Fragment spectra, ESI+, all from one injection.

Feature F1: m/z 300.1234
184.1127; 5 <C13H14N+> | 212.1065; 12 <C14H14NO+> | 268.0963; 100 <C16H14NO3+> | 269.0993; 17 | 270.1018; 2 | 286.1064; 5 <C16H16NO4+>
Result: Likely formula C17H17NO4 ([M+H]+, ion C17H18NO4+). Class: Coumarins and derivatives. Estimated probability 1.00. RT = 342 s.
Candidates for C17H17NO4 [M+H]+, with the chance of each: 0.20 COC(=O)c1cc2cc3c4c(c2oc1=O)CCCN4CCC3 (in silico); 0.80 none of these

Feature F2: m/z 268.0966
156.0786; 3 | 169.0892; 2 | 184.1116; 61 <C13H14N+> | 185.1154; 8 | 196.1164; 3 | 212.1070; 58 <C14H14NO+>
213.1092; 7 | 240.0978; 3 | 268.0968; 100 <precursor>
Result: Composition C16H14NO3+; not identified further. Class: Coumarins and derivatives. Estimated probability 0.99. Possibly an in-source product of F1. RT = 343 s

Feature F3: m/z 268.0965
156.0820; 1 | 184.1120; 58 <C13H14N+> | 185.1150; 8 | 196.1118; 3 <C14H14N+> | 212.1067; 49 <C14H14NO+> | 213.1098; 8
240.1018; 2 | 268.0966; 100 <precursor>
Result: Composition C16H14NO3+; not identified further. Class: Coumarins and derivatives. Estimated probability 0.99. RT = 369 s.
Candidates for C16H15NO4 [M+H-H2O]+, with the chance of each: 0.30 Coumarin 343, O=C(O)c1cc2cc3c4c(c2oc1=O)CCCN4CCC3; 0.70 none of these

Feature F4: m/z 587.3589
87.0430; 3 <C4H7O2+> | 121.0640; 15 <C8H9O+> | 161.0623; 6 | 163.0760; 17 <C10H11O2+> | 164.0790; 4 | 177.1263; 100 <C12H17O+>
178.1304; 20 | 207.1019; 30 <C12H15O3+> | 208.1048; 5 | 217.1220; 21 | 219.1359; 11 | 263.1615; 28
264.1660; 5
Result: [M+H]+ of C34H50O8; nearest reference Cc1cc(CCC(=O)OCCOCCOCCOC(=O)CCc2cc(C)c(O)c(C(C)(C)C)c2)cc(C(C)(C)C)c1O, or a close isomer. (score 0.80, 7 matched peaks). RT = 480 s

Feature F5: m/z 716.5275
95.0851; 8 <C7H11+> | 109.1020; 5 <C8H13+> | 148.9975; 7 | 195.0009; 4 | 239.2368; 10 <C16H31O+> | 263.2354; 4 <C18H31O+>
306.2793; 8 <C20H36NO+> | 337.2715; 5 <C21H37O3+> | 371.1634; 4 | 573.4867; 25 <C37H65O4+> | 574.4866; 13 | 575.4160; 4
575.5027; 100 <C37H67O4+> | 576.5039; 48 | 577.5114; 9 | 595.4707; 8 <C32H68O7P+>
Result: Composition C39H75NO8P+; not identified further. Class: Glycerophospholipids. Estimated probability 1.00. RT = 522 s

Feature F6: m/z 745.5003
81.0698; 3 | 83.0864; 5 <C6H11+> | 95.0850; 6 <C7H11+> | 97.1008; 4 <C7H13+> | 107.0844; 4 | 109.1024; 8
121.1023; 4 <C9H13+> | 123.1187; 4 | 135.1186; 3 | 148.9969; 14 | 161.1332; 3 | 184.0726; 12 <C9H12O4+•>
239.2349; 5 | 261.2199; 9 <C18H29O+> | 262.2235; 2 | 313.2751; 11 <C19H37O3+> | 314.2863; 3 | 335.2601; 10 <C21H35O3+>
465.2246; 3 | 571.4729; 45 <C37H63O4+> | 572.4748; 24 | 573.4874; 100 <C37H65O4+> | 574.4896; 51 | 575.4963; 8
599.5043; 6 <C39H67O4+> | 600.5112; 3 | 601.5186; 10 <C39H69O4+> | 602.5173; 6 | 603.5298; 3 | 621.4843; 10 <C34H70O7P+>
622.4909; 3 | 743.4624; 9
Result: Likely formula C40H73O10P ([M+H]+, ion C40H74O10P+). Class: Glycerophospholipids. Estimated probability 0.99. RT = 523 s

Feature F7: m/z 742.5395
93.0723; 4 | 95.0854; 4 <C7H11+> | 97.1028; 4 | 107.0862; 5 <C8H11+> | 109.1003; 4 <C8H13+> | 119.0799; 4
121.0987; 10 | 135.1159; 6 <C10H15+> | 137.1294; 4 | 148.9957; 4 | 155.0070; 3 | 170.9773; 4
184.0732; 18 <C5H15NO4P+> | 243.2092; 4 | 261.2215; 11 <C18H29O+> | 263.2362; 6 <C18H31O+> | 311.2576; 5 <C19H35O3+> | 313.2701; 6
317.2562; 4 | 335.2574; 9 <C21H35O3+> | 571.4732; 60 <C37H63O4+> | 572.4779; 30 | 573.3770; 5 | 573.4890; 100 <C37H65O4+>
574.4887; 37 | 598.4932; 6 <C35H69NO4P+> | 599.5049; 14 <C39H67O4+> | 600.5076; 5 | 601.5189; 23 <C39H69O4+> | 602.5204; 9
Result: Composition C41H77NO8P+; not identified further. Class: Glycerophospholipids. Estimated probability 0.98. RT = 531 s

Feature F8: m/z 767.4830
184.0728; 7 | 195.0028; 100 <C3H9NaO6P+> | 196.0086; 4 | 197.0070; 3 | 304.2614; 2 | 573.4850; 10
574.4861; 6 | 575.4869; 3 | 593.4657; 3 | 594.4531; 3 | 595.4705; 8 | 596.4736; 4
599.5129; 2 | 627.5385; 8 | 628.5344; 5 | 719.4715; 2 | 765.4659; 8 | 767.4827; 17 <precursor>
Result: Likely formula C40H73O10P ([M+Na]+, ion C40H73NaO10P+). Class: Glycerophospholipids. Estimated probability 0.95. RT = 539 s

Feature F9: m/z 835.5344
86.1014; 2 | 95.0889; 4 | 123.1221; 3 | 137.1341; 3 | 146.9836; 3 | 184.0750; 4
239.2353; 7 <C16H31O+> | 263.2378; 7 <C18H31O+> | 313.2719; 4 <C19H37O3+> | 573.4879; 21 <C37H65O4+> | 574.4872; 6 | 575.3778; 2
575.5037; 100 <C37H67O4+> | 576.5054; 39 | 577.5093; 8 | 595.4700; 8 <C32H68O7P+> | 719.4657; 9 | 720.4654; 5
721.4684; 3 | 778.5341; 31 | 779.5411; 13 <C41H80O11P+> | 780.5410; 3
Result: Likely formula C43H79O13P ([M+H]+, ion C43H80O13P+). Class: Glycerophospholipids. Estimated probability 0.90. RT = 552 s

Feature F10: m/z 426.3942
121.1017; 10 <C9H13+> | 138.1280; 46 <C9H16N+> | 139.1185; 5 | 166.1226; 62 <C10H16NO+> | 167.1260; 8 | 184.1321; 42 <C10H18NO2+>
240.2690; 26 <C16H34N+> | 242.2841; 100 <C16H36N+> | 243.2870; 22 | 310.3106; 6 <C20H40NO+> | 380.3908; 42 <C25H50NO+> | 381.3903; 14
408.3836; 28 <C26H50NO2+> | 409.3859; 6
Result: Likely formula C26H51NO3 ([M+H]+, ion C26H52NO3+). Class: Fatty Acyls. Estimated probability 0.99. RT = 554 s.
Candidates for C26H51NO3 [M+H]+, with the chance of each: 0.18 CCCCCCCCCCCCCCCCNC(=O)CCCCCCCCC(=O)O (in silico); 0.82 none of these

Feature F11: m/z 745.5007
93.0705; 2 | 95.0845; 3 | 109.1015; 4 <C8H13+> | 121.1004; 6 <C9H13+> | 123.1227; 3 | 135.1181; 5
147.1133; 3 | 148.9962; 10 | 149.1322; 3 | 155.0125; 3 | 159.1181; 3 | 184.0740; 6
221.2253; 3 | 239.2376; 7 <C16H31O+> | 240.2394; 3 | 261.2210; 6 <C18H29O+> | 263.2399; 2 | 313.2699; 6
314.2759; 2 | 317.2471; 3 | 335.2569; 8 <C21H35O3+> | 337.2701; 3 | 465.2336; 2 | 571.4701; 27 <C37H63O4+>
572.4811; 9 | 573.4872; 100 <C37H65O4+> | 574.4932; 36 | 575.4934; 11 | 599.5037; 8 <C39H67O4+> | 600.5125; 3
601.5056; 10 <C35H69O7+> | 602.5213; 6 | 621.4895; 6 | 622.4939; 3 | 743.4628; 11
Result: Likely formula C40H73O10P ([M+H]+, ion C40H74O10P+). Class: Glycerophospholipids. Estimated probability 0.98. RT = 556 s

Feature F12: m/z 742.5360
95.0863; 5 <C7H11+> | 107.0841; 3 | 109.0997; 4 | 121.1014; 6 <C9H13+> | 123.1168; 4 <C9H15+> | 135.1147; 6
137.1331; 4 <C10H17+> | 148.9969; 6 | 149.1317; 4 | 184.0731; 32 <C5H15NO4P+> | 185.0749; 3 | 239.2384; 5 <C16H31O+>
261.2247; 6 | 306.2817; 5 | 308.2932; 4 | 313.2701; 9 | 335.2542; 11 | 337.2729; 4
465.2363; 4 | 487.2185; 3 | 571.4715; 49 <C37H63O4+> | 572.4762; 16 | 573.4891; 100 <C37H65O4+> | 574.4885; 28
575.4955; 6 | 597.4938; 4 | 598.4945; 4 | 599.5078; 24 | 600.5099; 14 <C35H71NO4P+> | 601.5176; 20 <C39H69O4+>
602.5191; 7 | 603.5319; 5 <C39H71O4+> | 619.4658; 4 | 621.4959; 6
Result: Composition C41H77NO8P+; not identified further. Class: Glycerophospholipids. Estimated probability 0.97. RT = 569 s

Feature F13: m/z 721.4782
95.0863; 7 <C7H11+> | 123.1183; 5 | 131.0859; 4 | 148.9969; 98 <C2H7NaO4P+> | 167.0077; 4 <C2H9NaO5P+> | 183.0409; 4
239.2373; 4 <C16H31O+> | 261.2186; 6 <C16H30NaO+> | 263.2421; 5 | 337.2708; 4 <C19H38NaO3+> | 443.2535; 3 | 465.2407; 10 <C23H39NaO6P+>
466.2357; 5 | 573.4907; 35 <C37H65O4+> | 574.4918; 20 | 575.5015; 15 | 576.4983; 6 | 577.5174; 10
578.5239; 7 | 595.4705; 64 | 596.4761; 28 | 597.4858; 21 <C37H66NaO4+> | 598.4960; 3 | 599.5040; 35 <C37H68NaO4+>
600.5057; 7 | 613.4857; 4 <C39H65O5+> | 719.5131; 5 | 721.4810; 100 <precursor>
Result: Likely formula C39H71O8P ([M+Na]+, ion C39H71NaO8P+). Class: Glycerophospholipids. Estimated probability 0.97. RT = 581 s.
Candidates for C39H71O8P [M+Na]+, with the chance of each: 0.30 CCC=CCC=CCC=CCCCCCCCC(=O)OC(COC(=O)CCCCCCCCCCCCCCC)COP(=O)(O)OCC; 0.06 CCC=CCC=CCC=CCCCCCCCC(=O)OCC(COP(=O)(O)OCC)OC(=O)CCCCCCCCCCCCCCC (in silico); 0.05 CCCCC=CCCCCCCCC(=O)OCC(COP(=O)(O)OCC)OC(=O)CCCCCCCCCC=CCC=CCCCCC; 0.59 none of these

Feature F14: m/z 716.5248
109.1015; 7 <C8H13+> | 121.1006; 6 <C9H13+> | 148.9968; 32 | 184.0726; 8 <C5H15NO4P+> | 239.2391; 19 | 261.2227; 7 <C18H29O+>
263.2377; 8 <C18H31O+> | 282.2811; 12 <C18H36NO+> | 306.2840; 6 | 308.2939; 6 <C20H38NO+> | 313.2784; 6 | 573.4881; 84 <C37H65O4+>
574.4903; 38 | 575.5060; 100 <C37H67O4+> | 576.5101; 54 <C33H71NO4P+> | 577.5190; 77 <C37H69O4+> | 578.5237; 23 | 595.4703; 32 <C32H68O7P+>
613.4813; 7 | 713.5158; 6
Result: Composition C39H75NO8P+; not identified further. Class: Glycerophospholipids. Estimated probability 1.00. RT = 588 s

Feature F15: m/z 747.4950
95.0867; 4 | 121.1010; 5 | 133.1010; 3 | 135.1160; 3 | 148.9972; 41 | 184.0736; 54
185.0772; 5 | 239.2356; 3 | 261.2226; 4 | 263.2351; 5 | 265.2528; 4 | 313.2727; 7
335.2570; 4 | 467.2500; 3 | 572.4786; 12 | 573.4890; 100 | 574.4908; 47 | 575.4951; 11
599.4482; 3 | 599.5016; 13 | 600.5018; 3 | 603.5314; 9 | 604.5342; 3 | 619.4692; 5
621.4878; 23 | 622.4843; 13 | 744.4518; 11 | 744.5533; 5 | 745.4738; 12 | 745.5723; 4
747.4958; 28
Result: Not annotated. RT = 590 s

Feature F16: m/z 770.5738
176.9934; 13 <C5H6O5P+> | 184.0738; 100 <C5H15NO4P+> | 185.0759; 6 | 195.0036; 91 | 263.2340; 6 | 284.8107; 6
337.2752; 9 <C21H37O3+> | 467.2524; 5 | 573.4888; 11 <C37H65O4+> | 574.4899; 7 | 595.4671; 13 <C32H68O7P+> | 599.5035; 6 <C39H67O4+>
627.5266; 6 | 629.5515; 65 <C41H73O4+> | 630.5579; 30 <C37H77NO4P+> | 631.5669; 8 <C41H75O4+> | 767.4809; 19 | 768.4898; 17
770.5661; 14 <precursor>
Result: Composition C43H81NO8P+; not identified further. Class: Glycerophospholipids. Estimated probability 0.98. RT = 618 s

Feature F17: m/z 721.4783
93.0713; 2 | 107.0858; 2 | 109.1015; 3 | 120.9677; 3 | 121.0996; 2 | 135.1161; 2
148.9976; 100 <C2H7NaO4P+> | 149.9996; 3 | 167.0101; 3 | 183.0426; 3 | 203.0544; 2 | 239.2377; 3
263.2395; 2 | 284.8131; 2 | 337.2781; 4 | 339.2836; 2 | 443.2522; 4 | 465.2367; 5 <C23H39NaO6P+>
466.2393; 3 | 467.2515; 5 <C23H41NaO6P+> | 573.4894; 18 <C37H65O4+> | 574.4963; 11 | 575.5030; 14 | 576.5054; 7
577.5204; 15 | 578.5229; 9 | 595.4698; 47 | 596.4694; 24 | 597.4856; 23 <C37H66NaO4+> | 598.4863; 5
599.5049; 15 <C37H68NaO4+> | 613.4737; 3 | 614.4832; 2 | 624.5019; 2 | 719.5071; 6 | 721.4789; 62 <precursor>
Result: Likely formula C39H71O8P ([M+Na]+, ion C39H71NaO8P+). Class: Glycerophospholipids. Estimated probability 0.96. RT = 644 s.
Candidates for C39H71O8P [M+Na]+, with the chance of each: 0.30 CCC=CCC=CCC=CCCCCCCCC(=O)OC(COC(=O)CCCCCCCCCCCCCCC)COP(=O)(O)OCC; 0.06 CCC=CCC=CCC=CCCCCCCCC(=O)OCC(COP(=O)(O)OCC)OC(=O)CCCCCCCCCCCCCCC (in silico); 0.05 CCCCC=CCCCCCCCC(=O)OCC(COP(=O)(O)OCC)OC(=O)CCCCCCCCCC=CCC=CCCCCC; 0.59 none of these

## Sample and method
Mass spectrometer: maXis
Preparation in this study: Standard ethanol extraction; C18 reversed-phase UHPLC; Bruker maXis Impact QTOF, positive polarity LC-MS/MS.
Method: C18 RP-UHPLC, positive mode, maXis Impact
Extract: ethanol
Run type: standard
Project: GFOP - Food - Plate20 fruit/veg
Keywords: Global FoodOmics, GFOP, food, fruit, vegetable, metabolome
